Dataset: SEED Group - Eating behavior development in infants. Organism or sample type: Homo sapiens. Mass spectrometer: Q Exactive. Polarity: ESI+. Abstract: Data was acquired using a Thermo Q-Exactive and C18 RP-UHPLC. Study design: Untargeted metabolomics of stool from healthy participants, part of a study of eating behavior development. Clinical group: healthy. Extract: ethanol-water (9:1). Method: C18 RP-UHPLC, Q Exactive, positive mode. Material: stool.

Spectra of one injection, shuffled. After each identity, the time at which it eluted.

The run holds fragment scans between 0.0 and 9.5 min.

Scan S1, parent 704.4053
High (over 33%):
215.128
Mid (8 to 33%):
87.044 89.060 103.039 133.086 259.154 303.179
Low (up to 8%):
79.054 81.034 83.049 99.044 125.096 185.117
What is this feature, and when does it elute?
Ion C31H62NO16+, likely [M+NH4]+ of C31H58O16; structure open. Likely class: Carboxylic acids and derivatives. (p = 0.94). Retention 4.22 min.
Peak formulas, by exact mass: 303.179: C15H27O6+; 259.154: C13H23O5+; 215.128: C11H19O4+; 185.117: C10H17O3+; 125.096: C8H13O+; 103.039: C4H7O3+; 99.044: C5H7O2+; 89.060: C4H9O2+; 87.044: C4H7O2+; 83.049: C5H7O+; 81.034: C5H5O+; 79.054: C6H7+
Structure candidates for C31H58O16 [M+NH4]+, most likely first: O=C(O)CCCCCCCC(=O)OCCOCCOCCOCCOCCOCCOCCOCCOCCOCCOCC(=O)O (in silico), p=0.22; other, p=0.78

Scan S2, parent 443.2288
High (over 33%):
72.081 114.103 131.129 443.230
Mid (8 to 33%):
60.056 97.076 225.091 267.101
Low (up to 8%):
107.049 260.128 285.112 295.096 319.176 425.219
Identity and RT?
Ion C23H31N4O5+, likely [M+H]+ of C23H30N4O5; structure open. (p = 0.99). Retention 3.26 min.
Peak formulas, by exact mass: 443.230: precursor; 425.219: C23H29N4O4+ loss of H2O; 319.176: C16H23N4O3+; 295.096: C18H15O4+; 285.112: C17H17O4+; 267.101: C17H15O3+; 260.128: C15H18NO3+; 225.091: C15H13O2+; 131.129: C5H15N4+; 114.103: C5H12N3+; 107.049: C7H7O+; 97.076: C5H9N2+; 72.081: C4H10N+

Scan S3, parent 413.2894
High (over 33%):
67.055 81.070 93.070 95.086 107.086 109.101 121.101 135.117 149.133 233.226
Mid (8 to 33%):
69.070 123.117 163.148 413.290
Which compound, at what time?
Tentative composition C23H41O6+. (p = 0.64). Retention 7.27 min.
Peak formulas, by exact mass: 413.290: precursor; 233.226: C17H29+; 163.148: C12H19+; 149.133: C11H17+; 135.117: C10H15+; 123.117: C9H15+; 121.101: C9H13+; 109.101: C8H13+; 107.086: C8H11+; 95.086: C7H11+; 93.070: C7H9+; 81.070: C6H9+; 69.070: C5H9+; 67.055: C5H7+
Structure candidates for C23H40O6 [M+H]+, most likely first: 2,4-diacetyloxyheptadec-16-enyl acetate, C=CCCCCCCCCCCCC(CC(COC(C)=O)OC(C)=O)OC(C)=O, p=0.22; other, p=0.78

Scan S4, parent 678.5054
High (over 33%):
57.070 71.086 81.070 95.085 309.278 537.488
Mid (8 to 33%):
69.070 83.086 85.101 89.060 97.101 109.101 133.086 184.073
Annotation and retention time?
Ion formula C36H73NO8P+; adduct and structure open. Likely class: Glycerophospholipids. (p = 1.00). Retention 8.04 min.
Peak formulas, by exact mass: 537.488: C34H65O4+; 309.278: C20H37O2+; 184.073: C5H15NO4P+; 109.101: C8H13+; 97.101: C7H13+; 95.085: C7H11+; 85.101: C6H13+; 83.086: C6H11+; 81.070: C6H9+; 71.086: C5H11+; 69.070: C5H9+; 57.070: C4H9+

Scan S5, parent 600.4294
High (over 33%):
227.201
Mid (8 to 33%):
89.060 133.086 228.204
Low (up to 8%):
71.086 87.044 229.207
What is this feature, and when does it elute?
Ion C29H62NO11+, likely [M+NH4]+ of C29H58O11; structure open. (p = 0.95). Retention 6.64 min.
Peak formulas, by exact mass: 227.201: C14H27O2+; 89.060: C4H9O2+; 87.044: C4H7O2+; 71.086: C5H11+
Structure candidates for C29H58O11 [M+NH4]+, most likely first: CCCCCCCCCCCC(=O)OCCOCCOCCOCCOCC(O)COCCOCCOCCO (in silico), p=0.05; CCCCCCCCCCCC(=O)OCCOCC(O)COCCOCCOCCOCCOCCOCCO (in silico), p=0.04; CCCCCCCCCCCC(=O)OCCOCCOCCOCCOCCOCCOCCOCC(O)CO (in silico), p=0.03; CCCCCCCCCCCC(=O)OCCOCCOCCOCC(O)COCCOCCOCCOCCO (in silico), p=0.03; other, p=0.85

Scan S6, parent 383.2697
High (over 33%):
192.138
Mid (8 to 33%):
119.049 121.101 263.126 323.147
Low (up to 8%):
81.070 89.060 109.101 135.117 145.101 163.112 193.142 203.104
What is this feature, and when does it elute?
Ion formula C24H35N2O2+; adduct and structure open. Likely class: Benzene and substituted derivatives. (p = 0.99). Retention 4.40 min.
Peak formulas, by exact mass: 192.138: C12H18NO+; 163.112: C11H15O+; 145.101: C11H13+; 135.117: C10H15+; 121.101: C9H13+; 119.049: C8H7O+; 109.101: C8H13+; 81.070: C6H9+

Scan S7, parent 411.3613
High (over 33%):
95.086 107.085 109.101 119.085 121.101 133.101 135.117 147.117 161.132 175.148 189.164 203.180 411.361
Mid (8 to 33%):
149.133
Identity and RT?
Ion formula C29H47O+; adduct and structure open. Likely class: Prenol lipids. (p = 1.00). Retention 7.92 min.
Peak formulas, by exact mass: 411.361: precursor; 203.180: C15H23+; 189.164: C14H21+; 175.148: C13H19+; 161.132: C12H17+; 149.133: C11H17+; 147.117: C11H15+; 135.117: C10H15+; 121.101: C9H13+; 119.085: C9H11+; 109.101: C8H13+; 107.085: C8H11+; 95.086: C7H11+

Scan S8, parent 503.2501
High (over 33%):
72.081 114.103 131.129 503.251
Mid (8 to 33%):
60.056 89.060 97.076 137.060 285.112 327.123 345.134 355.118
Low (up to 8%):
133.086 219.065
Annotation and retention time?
Ion C25H35N4O7+, likely [M+H]+ of C25H34N4O7; structure open. (p = 0.94). Retention 3.28 min.
Peak formulas, by exact mass: 503.251: precursor; 355.118: C20H19O6+; 345.134: C19H21O6+; 327.123: C19H19O5+; 285.112: C17H17O4+; 219.065: C12H11O4+; 137.060: C8H9O2+; 131.129: C5H15N4+; 114.103: C5H12N3+; 97.076: C5H9N2+; 72.081: C4H10N+

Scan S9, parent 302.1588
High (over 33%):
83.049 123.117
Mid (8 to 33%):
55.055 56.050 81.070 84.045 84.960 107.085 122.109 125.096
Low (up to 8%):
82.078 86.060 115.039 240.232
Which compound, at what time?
Ion formula C14H24NO6+; adduct and structure open. (p = 0.96). Retention 5.51 min.
Peak formulas, by exact mass: 125.096: C8H13O+; 123.117: C9H15+; 115.039: C5H7O3+; 107.085: C8H11+; 86.060: C4H8NO+; 84.045: C4H6NO+; 83.049: C5H7O+; 81.070: C6H9+; 56.050: C3H6N+; 55.055: C4H7+

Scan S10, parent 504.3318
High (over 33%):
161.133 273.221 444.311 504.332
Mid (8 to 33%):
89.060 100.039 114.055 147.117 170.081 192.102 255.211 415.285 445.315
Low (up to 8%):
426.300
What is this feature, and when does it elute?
Ion formula C29H46NO6+; adduct and structure open. Likely class: Steroids and steroid derivatives. (p = 1.00). Retention 4.75 min.
Peak formulas, by exact mass: 504.332: precursor; 444.311: C27H42NO4+ loss of C2H4O2; 426.300: C27H40NO3+ loss of C2H6O3; 415.285: C26H39O4+ loss of C3H7NO2; 273.221: C19H29O+; 255.211: C19H27+; 192.102: C11H14NO2+; 170.081: C8H12NO3+; 161.133: C12H17+; 147.117: C11H15+; 114.055: C5H8NO2+; 100.039: C4H6NO2+

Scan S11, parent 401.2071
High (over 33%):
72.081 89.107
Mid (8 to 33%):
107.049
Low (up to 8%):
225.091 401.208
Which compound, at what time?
Tentative composition C22H29N2O5+. Another ion of the same compound would help confirm this. (p = 0.62). Retention 3.10 min.
Peak formulas, by exact mass: 401.208: precursor; 225.091: C15H13O2+; 107.049: C7H7O+; 89.107: C4H13N2+; 72.081: C4H10N+

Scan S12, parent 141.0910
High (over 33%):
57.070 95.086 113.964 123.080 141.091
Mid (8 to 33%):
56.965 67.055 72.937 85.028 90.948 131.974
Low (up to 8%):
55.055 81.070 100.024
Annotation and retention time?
Ion formula C8H13O2+; adduct and structure open. (p = 0.99). Retention 3.15 min.
Peak formulas, by exact mass: 141.091: precursor; 123.080: C8H11O+ loss of H2O; 95.086: C7H11+ loss of CH2O2; 85.028: C4H5O2+ loss of C4H8; 81.070: C6H9+ loss of C2H4O2; 67.055: C5H7+ loss of C3H6O2; 57.070: C4H9+ loss of C4H4O2; 55.055: C4H7+ loss of C4H6O2
Structure candidates for C8H12O2 [M+H]+, most likely first: Dimedone, CC1(C)CC(=O)CC(=O)C1, p=0.20; 2,5-diethylfuran-3-one, CCC1=CC(=O)C(CC)O1, p=0.05; other, p=0.75

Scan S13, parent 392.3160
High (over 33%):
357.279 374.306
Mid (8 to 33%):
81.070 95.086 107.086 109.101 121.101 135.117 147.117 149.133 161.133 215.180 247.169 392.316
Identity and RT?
Ion formula C24H42NO3+; adduct and structure open. Likely class: Steroids and steroid derivatives. (p = 1.00). Retention 4.95 min.
Peak formulas, by exact mass: 392.316: precursor; 374.306: C24H40NO2+ loss of H2O; 357.279: C24H37O2+ loss of H2O + NH3; 247.169: C16H23O2+; 215.180: C16H23+; 161.133: C12H17+; 149.133: C11H17+; 147.117: C11H15+; 135.117: C10H15+; 121.101: C9H13+; 109.101: C8H13+; 107.086: C8H11+; 95.086: C7H11+; 81.070: C6H9+

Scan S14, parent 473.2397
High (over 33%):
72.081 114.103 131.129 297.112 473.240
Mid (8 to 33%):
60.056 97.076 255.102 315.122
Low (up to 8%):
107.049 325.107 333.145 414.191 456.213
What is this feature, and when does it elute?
Ion C24H33N4O6+, likely [M+H]+ of C24H32N4O6; structure open. (p = 0.94). Retention 3.21 min.
Peak formulas, by exact mass: 473.240: precursor; 456.213: C24H30N3O6+ loss of NH3; 414.191: C23H28NO6+ loss of CH5N3; 333.145: C17H21N2O5+; 325.107: C19H17O5+; 315.122: C18H19O5+; 297.112: C18H17O4+; 255.102: C16H15O3+; 131.129: C5H15N4+; 114.103: C5H12N3+; 107.049: C7H7O+; 97.076: C5H9N2+; 72.081: C4H10N+

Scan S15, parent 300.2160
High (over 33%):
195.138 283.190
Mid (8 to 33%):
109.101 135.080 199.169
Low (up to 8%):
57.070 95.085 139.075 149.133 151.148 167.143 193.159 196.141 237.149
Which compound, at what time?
Ion C16H30NO4+, likely [M+NH4]+ of C16H26O4; structure open. (p = 0.96). Retention 5.88 min.
Peak formulas, by exact mass: 283.190: C16H27O4+ loss of NH3; 237.149: C14H21O3+ loss of C2H9NO; 199.169: C12H23O2+; 195.138: C12H19O2+; 193.159: C13H21O+; 167.143: C11H19O+; 151.148: C11H19+; 149.133: C11H17+; 139.075: C8H11O2+; 135.080: C9H11O+; 109.101: C8H13+; 95.085: C7H11+; 57.070: C4H9+

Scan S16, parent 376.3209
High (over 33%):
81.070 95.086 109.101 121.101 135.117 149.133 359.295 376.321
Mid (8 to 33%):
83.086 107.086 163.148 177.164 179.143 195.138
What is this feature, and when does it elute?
Ion formula C24H42NO2+; adduct and structure open. Likely class: Steroids and steroid derivatives. (p = 1.00). Retention 5.49 min.
Peak formulas, by exact mass: 376.321: precursor; 359.295: C24H39O2+ loss of NH3; 195.138: C12H19O2+; 179.143: C12H19O+; 177.164: C13H21+; 163.148: C12H19+; 149.133: C11H17+; 135.117: C10H15+; 121.101: C9H13+; 109.101: C8H13+; 107.086: C8H11+; 95.086: C7H11+; 83.086: C6H11+; 81.070: C6H9+
